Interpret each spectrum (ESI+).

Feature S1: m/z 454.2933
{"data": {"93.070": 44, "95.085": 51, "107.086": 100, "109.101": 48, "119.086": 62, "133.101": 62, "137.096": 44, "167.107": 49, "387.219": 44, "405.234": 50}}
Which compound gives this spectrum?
[M+H]+ of LPE 16:0, C21H44NO7P (rule-based lipid annotation). Branching and the place of the chain on the backbone are not determined. RT = 612 s.
Peak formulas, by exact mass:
- 93.070 = C7H9+
- 95.085 = C7H11+
- 107.086 = C8H11+
- 109.101 = C8H13+
- 119.086 = C9H11+
- 133.101 = C10H13+
- 137.096 = C9H13O+
- 167.107 = C10H15O2+

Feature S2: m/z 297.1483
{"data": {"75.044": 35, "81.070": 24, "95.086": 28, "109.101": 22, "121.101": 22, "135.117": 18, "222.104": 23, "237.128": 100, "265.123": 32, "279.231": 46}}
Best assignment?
The ion is C19H21O3+. (p = 1.00). RT = 622 s.
Peak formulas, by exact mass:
- 75.044 = C3H7O2+
- 81.070 = C6H9+
- 95.086 = C7H11+
- 109.101 = C8H13+
- 121.101 = C9H13+
- 135.117 = C10H15+
- 222.104 = C16H14O+•
- 237.128 = C17H17O+ loss of C2H4O2
- 265.123 = C18H17O2+ loss of CH4O

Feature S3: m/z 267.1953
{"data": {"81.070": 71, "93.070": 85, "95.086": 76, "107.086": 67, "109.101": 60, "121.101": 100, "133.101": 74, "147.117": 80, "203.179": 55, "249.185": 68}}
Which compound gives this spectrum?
The ion is C16H27O3+. May be an in-source fragment. (p = 1.00). RT = 629 s.
Peak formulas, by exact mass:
- 81.070 = C6H9+
- 93.070 = C7H9+
- 95.086 = C7H11+
- 107.086 = C8H11+
- 109.101 = C8H13+
- 121.101 = C9H13+
- 133.101 = C10H13+
- 147.117 = C11H15+
- 203.179 = C15H23+ loss of CH2O2 + H2O
- 249.185 = C16H25O2+ loss of H2O

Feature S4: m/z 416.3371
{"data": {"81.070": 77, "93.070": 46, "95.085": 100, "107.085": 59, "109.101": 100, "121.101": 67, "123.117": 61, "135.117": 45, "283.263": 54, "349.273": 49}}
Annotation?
The ion is C23H46NO5+. (p = 1.00). RT = 649 s.
Peak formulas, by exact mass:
- 81.070 = C6H9+
- 93.070 = C7H9+
- 95.085 = C7H11+
- 107.085 = C8H11+
- 109.101 = C8H13+
- 121.101 = C9H13+
- 123.117 = C9H15+
- 135.117 = C10H15+
- 283.263 = C18H35O2+
- 349.273 = C22H37O3+ loss of CH9NO2

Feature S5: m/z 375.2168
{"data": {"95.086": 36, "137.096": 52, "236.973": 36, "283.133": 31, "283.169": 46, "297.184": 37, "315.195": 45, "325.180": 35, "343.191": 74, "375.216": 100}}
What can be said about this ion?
The ion is C22H31O5+. (p = 1.00). RT = 604 s.
Peak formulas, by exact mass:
- 95.086 = C7H11+
- 137.096 = C9H13O+
- 283.169 = C19H23O2+ loss of C3H8O3
- 297.184 = C20H25O2+ loss of C2H6O3
- 315.195 = C20H27O3+ loss of C2H4O2
- 325.180 = C21H25O3+ loss of CH6O2
- 343.191 = C21H27O4+ loss of CH4O
- 375.216 = C22H31O5+ precursor

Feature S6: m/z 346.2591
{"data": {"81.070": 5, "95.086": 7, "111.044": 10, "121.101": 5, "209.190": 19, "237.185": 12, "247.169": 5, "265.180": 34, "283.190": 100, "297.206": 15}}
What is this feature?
C18H36NO5+; most likely C18H32O5 as [M+NH4]+. No structure assigned. (p = 0.99). RT = 631 s.
Peak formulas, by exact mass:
- 81.070 = C6H9+
- 95.086 = C7H11+
- 111.044 = C6H7O2+
- 121.101 = C9H13+
- 209.190 = C14H25O+
- 237.185 = C15H25O2+
- 247.169 = C16H23O2+ loss of C2H13NO3
- 265.180 = C16H25O3+ loss of C2H11NO2
- 283.190 = C16H27O4+ loss of C2H9NO
- 297.206 = C17H29O4+ loss of CH7NO

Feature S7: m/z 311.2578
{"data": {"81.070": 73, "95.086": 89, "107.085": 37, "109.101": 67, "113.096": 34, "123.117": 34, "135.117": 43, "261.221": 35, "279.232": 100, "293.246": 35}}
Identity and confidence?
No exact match. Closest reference: FA 18:2;O ([M+H]+ 297.2424), shifted by +14.0157 (+CH2). (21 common, 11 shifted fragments) That gives C19H34O3 ([M+H]+). Treat the relationship as a lead only. RT = 628 s.
Peak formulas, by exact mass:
- 81.070 = C6H9+
- 95.086 = C7H11+
- 107.085 = C8H11+
- 109.101 = C8H13+
- 113.096 = C7H13O+
- 123.117 = C9H15+
- 135.117 = C10H15+
- 261.221 = C18H29O+ loss of CH6O2
- 279.232 = C18H31O2+ loss of CH4O

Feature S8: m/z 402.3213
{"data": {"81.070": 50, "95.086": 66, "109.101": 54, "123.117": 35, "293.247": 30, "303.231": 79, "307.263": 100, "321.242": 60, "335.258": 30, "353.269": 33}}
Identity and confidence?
The ion is C22H44NO5+. (p = 1.00). RT = 654 s.
Peak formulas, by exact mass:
- 81.070 = C6H9+
- 95.086 = C7H11+
- 109.101 = C8H13+
- 123.117 = C9H15+
- 293.247 = C19H33O2+
- 303.231 = C20H31O2+ loss of C2H13NO3
- 307.263 = C20H35O2+ loss of C2H9NO3
- 321.242 = C20H33O3+ loss of C2H11NO2
- 335.258 = C21H35O3+ loss of CH9NO2
- 353.269 = C21H37O4+ loss of CH7NO

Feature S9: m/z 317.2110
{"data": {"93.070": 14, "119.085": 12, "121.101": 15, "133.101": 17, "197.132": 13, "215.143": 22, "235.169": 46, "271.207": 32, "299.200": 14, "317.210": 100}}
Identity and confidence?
The ion is C20H29O3+. (p = 1.00). RT = 603 s.
Peak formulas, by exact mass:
- 93.070 = C7H9+
- 119.085 = C9H11+
- 121.101 = C9H13+
- 133.101 = C10H13+
- 197.132 = C15H17+
- 215.143 = C15H19O+
- 235.169 = C15H23O2+ loss of C5H6O
- 299.200 = C20H27O2+ loss of H2O
- 317.210 = C20H29O3+ precursor
Ranked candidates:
- CC(C)C1(O)C=C2C(=O)CC3C(C)(C(=O)O)CCCC3(C)C2CC1 as [M+H-H2O]+, p=8%
- C=CC1(C)CC2CCC3C(C)(C(=O)O)CCCC3(C)C2=CC1=O as [M+H]+, p=5%
- C=CC1(C)CCC2=C(CCC3C(C)(C(=O)O)CCCC23C)C1=O as [M+H]+, p=4%
- not listed, p=83%

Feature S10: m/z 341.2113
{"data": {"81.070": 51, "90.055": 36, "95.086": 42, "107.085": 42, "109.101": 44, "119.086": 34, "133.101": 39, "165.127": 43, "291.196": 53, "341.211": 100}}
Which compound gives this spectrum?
The ion is C22H29O3+. (p = 0.98). RT = 603 s.
Peak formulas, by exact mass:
- 81.070 = C6H9+
- 95.086 = C7H11+
- 107.085 = C8H11+
- 109.101 = C8H13+
- 119.086 = C9H11+
- 133.101 = C10H13+
- 165.127 = C11H17O+
- 291.196 = C18H27O3+ loss of C4H2
- 341.211 = C22H29O3+ precursor

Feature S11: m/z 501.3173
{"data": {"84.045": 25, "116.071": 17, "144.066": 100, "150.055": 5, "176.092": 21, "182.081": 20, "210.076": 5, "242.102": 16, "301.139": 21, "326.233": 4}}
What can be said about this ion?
C25H45N2O8+; most likely C25H44N2O8 as [M+H]+. No structure assigned. (p = 0.99). RT = 617 s.
Peak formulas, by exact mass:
- 84.045 = C4H6NO+
- 116.071 = C5H10NO2+
- 144.066 = C6H10NO3+
- 150.055 = C8H8NO2+
- 176.092 = C7H14NO4+
- 182.081 = C9H12NO3+
- 210.076 = C10H12NO4+
- 242.102 = C11H16NO5+
- 301.139 = C13H21N2O6+
- 326.233 = C18H32NO4+
Ranked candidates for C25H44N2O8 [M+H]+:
- CCCCCCCCCCCC(=O)NC(CCC(=O)NC(CCC(=O)OC)C(=O)OC)C(=O)OC (in silico), p=17%
- not listed, p=83%

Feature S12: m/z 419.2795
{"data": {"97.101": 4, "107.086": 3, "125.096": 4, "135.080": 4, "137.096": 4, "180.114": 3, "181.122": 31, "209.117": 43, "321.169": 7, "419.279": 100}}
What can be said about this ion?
The ion is C25H39O5+. (p = 1.00). RT = 602 s.
Peak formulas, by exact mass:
- 97.101 = C7H13+
- 107.086 = C8H11+
- 125.096 = C8H13O+
- 135.080 = C9H11O+
- 137.096 = C9H13O+
- 181.122 = C11H17O2+
- 209.117 = C12H17O3+
- 321.169 = C18H25O5+ loss of C7H14
- 419.279 = C25H39O5+ precursor

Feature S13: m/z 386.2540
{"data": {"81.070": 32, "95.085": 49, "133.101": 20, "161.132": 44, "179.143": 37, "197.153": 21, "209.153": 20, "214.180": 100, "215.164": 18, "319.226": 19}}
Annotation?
Best ion formula, uncertain: C20H36NO6+. (p = 0.83). RT = 609 s.
Peak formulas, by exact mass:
- 81.070 = C6H9+
- 95.085 = C7H11+
- 133.101 = C10H13+
- 161.132 = C12H17+
- 179.143 = C12H19O+
- 197.153 = C12H21O2+
- 209.153 = C13H21O2+
- 214.180 = C12H24NO2+
- 215.164 = C12H23O3+

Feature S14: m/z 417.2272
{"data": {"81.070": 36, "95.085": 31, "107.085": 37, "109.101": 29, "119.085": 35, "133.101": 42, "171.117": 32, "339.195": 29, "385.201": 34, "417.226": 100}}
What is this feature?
The ion is C24H33O6+. (p = 1.00). RT = 610 s.
Peak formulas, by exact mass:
- 81.070 = C6H9+
- 95.085 = C7H11+
- 107.085 = C8H11+
- 109.101 = C8H13+
- 119.085 = C9H11+
- 133.101 = C10H13+
- 171.117 = C13H15+
- 339.195 = C22H27O3+ loss of C2H6O3
- 385.201 = C23H29O5+ loss of CH4O
- 417.226 = C24H33O6+ precursor

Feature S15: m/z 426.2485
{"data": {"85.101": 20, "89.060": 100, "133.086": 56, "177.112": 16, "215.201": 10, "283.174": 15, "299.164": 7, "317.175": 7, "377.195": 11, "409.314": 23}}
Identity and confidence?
C22H36NO7+; most likely C22H32O7 as [M+NH4]+. No structure assigned. (p = 0.96). RT = 601 s.
Peak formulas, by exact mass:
- 85.101 = C6H13+
- 89.060 = C4H9O2+
- 133.086 = C6H13O3+
- 177.112 = C8H17O4+
- 215.201 = C13H27O2+
- 283.174 = C12H27O7+
- 299.164 = C19H23O3+
- 317.175 = C19H25O4+
- 377.195 = C21H29O6+ loss of CH7NO

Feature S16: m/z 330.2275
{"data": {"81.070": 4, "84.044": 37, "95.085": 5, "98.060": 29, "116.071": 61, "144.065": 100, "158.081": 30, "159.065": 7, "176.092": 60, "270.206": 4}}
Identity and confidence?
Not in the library, but it fragments like aminoadipic-acid-C10:0 (CCCCCCCCCC(=O)NC(CCCC(=O)O)C(=O)O) offset by +14.0157 = +CH2. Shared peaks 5, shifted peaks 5. Ion C17H32NO5+, neutral C17H31NO5. Reads as one more CH2 (methylated form or homolog). The link is tentative. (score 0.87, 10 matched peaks). RT = 602 s.
Peak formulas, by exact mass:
- 81.070 = C6H9+
- 84.044 = C4H6NO+
- 95.085 = C7H11+
- 98.060 = C5H8NO+
- 116.071 = C5H10NO2+
- 144.065 = C6H10NO3+
- 158.081 = C7H12NO3+
- 159.065 = C7H11O4+
- 176.092 = C7H14NO4+

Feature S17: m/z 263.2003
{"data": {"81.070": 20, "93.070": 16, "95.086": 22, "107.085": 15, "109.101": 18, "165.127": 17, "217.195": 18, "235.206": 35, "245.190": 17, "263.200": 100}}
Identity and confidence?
The ion is C17H27O2+. (p = 1.00). RT = 633 s.
Peak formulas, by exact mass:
- 81.070 = C6H9+
- 93.070 = C7H9+
- 95.086 = C7H11+
- 107.085 = C8H11+
- 109.101 = C8H13+
- 165.127 = C11H17O+ loss of C6H10O
- 217.195 = C16H25+ loss of CH2O2
- 235.206 = C16H27O+ loss of CO
- 245.190 = C17H25O+ loss of H2O
- 263.200 = C17H27O2+ precursor

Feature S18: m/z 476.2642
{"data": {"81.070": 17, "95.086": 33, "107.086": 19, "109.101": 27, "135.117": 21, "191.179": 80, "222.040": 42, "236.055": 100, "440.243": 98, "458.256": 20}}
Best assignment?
C26H38NO7+; most likely C26H37NO7 as [M+H]+. No structure assigned. (p = 0.90). RT = 607 s.
Peak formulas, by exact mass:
- 81.070 = C6H9+
- 95.086 = C7H11+
- 107.086 = C8H11+
- 109.101 = C8H13+
- 135.117 = C10H15+
- 191.179 = C14H23+
- 222.040 = C10H8NO5+
- 236.055 = C11H10NO5+
- 440.243 = C26H34NO5+ loss of 2 H2O

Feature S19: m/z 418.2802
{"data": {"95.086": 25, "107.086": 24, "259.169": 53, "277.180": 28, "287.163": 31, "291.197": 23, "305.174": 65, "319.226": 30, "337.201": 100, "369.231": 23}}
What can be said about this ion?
C21H40NO7+; most likely C21H36O7 as [M+NH4]+. No structure assigned. (p = 0.94). RT = 613 s.
Peak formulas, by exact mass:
- 95.086 = C7H11+
- 107.086 = C8H11+
- 287.163 = C18H23O3+
- 305.174 = C18H25O4+
- 319.226 = C20H31O3+ loss of CH9NO4
- 337.201 = C19H29O5+ loss of C2H11NO2

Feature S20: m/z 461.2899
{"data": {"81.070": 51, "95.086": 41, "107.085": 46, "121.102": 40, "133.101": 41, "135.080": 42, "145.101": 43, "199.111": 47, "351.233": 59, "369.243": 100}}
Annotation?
The ion is C27H41O6+. (p = 1.00). RT = 632 s.
Peak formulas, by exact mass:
- 81.070 = C6H9+
- 95.086 = C7H11+
- 107.085 = C8H11+
- 121.102 = C9H13+
- 133.101 = C10H13+
- 135.080 = C9H11O+
- 145.101 = C11H13+
- 199.111 = C14H15O+
- 351.233 = C24H31O2+
- 369.243 = C24H33O3+ loss of C3H8O3

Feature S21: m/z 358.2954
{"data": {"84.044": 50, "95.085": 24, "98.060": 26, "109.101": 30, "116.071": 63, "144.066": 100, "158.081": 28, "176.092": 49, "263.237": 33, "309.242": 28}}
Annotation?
Best ion formula, uncertain: C20H40NO4+. (p = 0.80). RT = 631 s.
Peak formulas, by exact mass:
- 95.085 = C7H11+
- 109.101 = C8H13+
- 158.081 = C7H12NO3+
- 176.092 = C7H14NO4+
- 263.237 = C18H31O+ loss of C2H9NO3
- 309.242 = C19H33O3+ loss of CH7NO

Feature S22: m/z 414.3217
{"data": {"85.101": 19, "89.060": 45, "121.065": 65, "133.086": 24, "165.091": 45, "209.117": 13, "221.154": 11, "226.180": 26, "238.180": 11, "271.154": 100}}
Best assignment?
The ion is C23H44NO5+. (p = 1.00). RT = 643 s.
Peak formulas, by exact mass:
- 85.101 = C6H13+
- 121.065 = C8H9O+
- 165.091 = C10H13O2+
- 209.117 = C12H17O3+
- 221.154 = C14H21O2+
- 226.180 = C13H24NO2+
- 238.180 = C14H24NO2+
- 271.154 = C14H23O5+

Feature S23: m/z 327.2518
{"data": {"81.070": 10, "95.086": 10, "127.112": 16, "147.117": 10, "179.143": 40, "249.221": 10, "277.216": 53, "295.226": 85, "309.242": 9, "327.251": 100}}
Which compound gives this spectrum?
No annotation. RT = 639 s

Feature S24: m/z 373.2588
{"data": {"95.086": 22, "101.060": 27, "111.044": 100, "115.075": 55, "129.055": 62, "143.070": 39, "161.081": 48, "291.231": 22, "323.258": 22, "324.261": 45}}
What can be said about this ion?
C20H37O6+; most likely C20H36O6 as [M+H]+. No structure assigned. Likely class: Fatty Acyls. (p = 0.98). RT = 648 s.
Peak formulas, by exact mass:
- 95.086 = C7H11+
- 101.060 = C5H9O2+
- 111.044 = C6H7O2+
- 115.075 = C6H11O2+
- 129.055 = C6H9O3+
- 143.070 = C7H11O3+
- 161.081 = C7H13O4+
- 291.231 = C19H31O2+ loss of CH6O4

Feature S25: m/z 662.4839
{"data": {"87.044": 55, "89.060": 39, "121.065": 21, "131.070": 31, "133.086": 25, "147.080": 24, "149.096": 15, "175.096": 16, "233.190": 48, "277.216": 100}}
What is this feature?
C35H68NO10+; most likely C35H64O10 as [M+NH4]+. No structure assigned. (p = 0.95). RT = 649 s.
Peak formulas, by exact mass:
- 87.044 = C4H7O2+
- 121.065 = C8H9O+
- 131.070 = C6H11O3+
- 147.080 = C10H11O+
- 149.096 = C10H13O+
- 175.096 = C8H15O4+
- 233.190 = C16H25O+
- 277.216 = C18H29O2+

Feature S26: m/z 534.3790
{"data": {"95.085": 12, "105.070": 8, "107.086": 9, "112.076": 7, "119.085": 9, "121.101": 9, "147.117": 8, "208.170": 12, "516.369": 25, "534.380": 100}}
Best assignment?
The ion is C31H52NO6+. (p = 0.97). RT = 632 s.
Peak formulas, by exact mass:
- 95.085 = C7H11+
- 105.070 = C8H9+
- 107.086 = C8H11+
- 112.076 = C6H10NO+
- 119.085 = C9H11+
- 121.101 = C9H13+
- 147.117 = C11H15+
- 208.170 = C13H22NO+
- 516.369 = C31H50NO5+ loss of H2O
- 534.380 = C31H52NO6+ precursor

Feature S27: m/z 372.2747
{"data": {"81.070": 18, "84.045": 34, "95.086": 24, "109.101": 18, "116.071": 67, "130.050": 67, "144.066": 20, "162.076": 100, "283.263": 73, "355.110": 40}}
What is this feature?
C20H38NO5+; most likely C20H37NO5 as [M+H]+. No structure assigned. (p = 0.96). RT = 637 s.
Peak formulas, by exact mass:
- 81.070 = C6H9+
- 84.045 = C4H6NO+
- 95.086 = C7H11+
- 109.101 = C8H13+
- 116.071 = C5H10NO2+
- 130.050 = C5H8NO3+
- 144.066 = C6H10NO3+
- 162.076 = C6H12NO4+
- 283.263 = C18H35O2+ loss of C2H3NO3

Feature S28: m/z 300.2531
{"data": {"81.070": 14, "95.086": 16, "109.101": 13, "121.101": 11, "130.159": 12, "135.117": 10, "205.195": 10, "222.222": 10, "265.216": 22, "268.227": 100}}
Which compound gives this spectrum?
The ion is C17H34NO3+. (p = 1.00). RT = 615 s.
Peak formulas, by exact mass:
- 81.070 = C6H9+
- 95.086 = C7H11+
- 109.101 = C8H13+
- 121.101 = C9H13+
- 130.159 = C8H20N+
- 135.117 = C10H15+
- 205.195 = C15H25+ loss of C2H9NO3
- 222.222 = C15H28N+ loss of C2H6O3
- 265.216 = C17H29O2+ loss of H2O + NH3
- 268.227 = C16H30NO2+ loss of CH4O

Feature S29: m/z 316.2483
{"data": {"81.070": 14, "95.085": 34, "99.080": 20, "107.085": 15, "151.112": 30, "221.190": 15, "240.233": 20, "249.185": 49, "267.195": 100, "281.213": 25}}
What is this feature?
C17H34NO4+; most likely C17H30O4 as [M+NH4]+. No structure assigned. (p = 0.96). RT = 615 s.
Peak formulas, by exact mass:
- 81.070 = C6H9+
- 95.085 = C7H11+
- 99.080 = C6H11O+
- 107.085 = C8H11+
- 151.112 = C10H15O+
- 221.190 = C15H25O+ loss of C2H9NO3
- 249.185 = C16H25O2+ loss of CH9NO2
- 267.195 = C16H27O3+ loss of CH7NO

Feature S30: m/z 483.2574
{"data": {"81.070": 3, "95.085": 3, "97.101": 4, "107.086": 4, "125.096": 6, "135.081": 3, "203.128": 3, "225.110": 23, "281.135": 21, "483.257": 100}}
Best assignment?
C23H40NaO9+; most likely C23H40O9 as [M+Na]+. No structure assigned. (p = 0.97). RT = 601 s.
Peak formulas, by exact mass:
- 81.070 = C6H9+
- 95.085 = C7H11+
- 97.101 = C7H13+
- 107.086 = C8H11+
- 125.096 = C8H13O+
- 135.081 = C9H11O+
- 203.128 = C10H19O4+
- 225.110 = C10H18NaO4+
- 281.135 = C13H22NaO5+
- 483.257 = C23H40NaO9+ precursor

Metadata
Source given for the study: environmental samples
MS platform: Q Exactive
Study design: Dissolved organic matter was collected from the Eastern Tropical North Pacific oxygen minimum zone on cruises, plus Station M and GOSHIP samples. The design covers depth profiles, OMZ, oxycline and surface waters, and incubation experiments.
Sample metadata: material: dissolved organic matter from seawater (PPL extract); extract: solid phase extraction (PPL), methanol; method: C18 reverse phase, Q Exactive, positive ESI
Title: Lab ETNP 2017 and 2018
